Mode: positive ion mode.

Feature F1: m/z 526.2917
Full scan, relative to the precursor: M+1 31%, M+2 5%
62.0607 : 100 <C2H8NO+>, 67.0548 : 42 <C5H7+>, 79.0547 : 31 <C6H7+>, 81.0703 : 33 <C6H9+>, 91.0545 : 40 <C7H7+>, 93.0702 : 47 <C7H9+>, 95.0858 : 35 <C7H11+>, 98.9844 : 24 <H4O4P+>, 105.0701 : 31 <C8H9+>, 107.0857 : 23 <C8H11+>, 119.0856 : 33 <C9H11+>, 131.0855 : 30 <C10H11+>, 184.0732 : 29 <C5H15NO4P+>, 385.2729 : 49
Assignment: Ion formula C27H45NO7P+; adduct and structure open. Class: Glycerophospholipids. Retention 31 s. CE 30.

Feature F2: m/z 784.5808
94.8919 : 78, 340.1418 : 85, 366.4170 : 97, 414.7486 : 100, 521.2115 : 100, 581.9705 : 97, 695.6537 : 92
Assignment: No annotation. Retention 33 s. CE 30.

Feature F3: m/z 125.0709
55.0550 : 12 <C4H7+ loss of C2H2N2O>, 80.0499 : 52 <C5H6N+ loss of CH3NO>, 82.0656 : 57 <C5H8N+ loss of HNCO>, 84.0448 : 30 <C4H6NO+ loss of C2H3N>, 84.0812 : 11, 84.9601 : 16, 96.0448 : 27 <C5H6NO+ loss of CH3N>, 97.0287 : 32, 97.0400 : 11 <C4H5N2O+ loss of C2H4>, 97.0764 : 11 <C5H9N2+ loss of CO>, 98.0603 : 33 <C5H8NO+ loss of HCN>, 107.0605 : 31 <C6H7N2+ loss of H2O>, 108.0446 : 100 <C6H6NO+ loss of NH3>, 125.0710 : 70 <C6H9N2O+ precursor>
Assignment: Ion formula C6H9N2O+; adduct and structure open. Retention 52 s. CE 30.

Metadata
Organism: Mus musculus
MS platform: Thermo Q Exactive Orbitrap
Method: positive mode
Strain: C57BL/6
Treatment: sham surgery
Material: kidney
Time: day 21 after surgery
Run details: chromatography: Reversed phase; ACQUITY UPLC® HSS T3 column
Study: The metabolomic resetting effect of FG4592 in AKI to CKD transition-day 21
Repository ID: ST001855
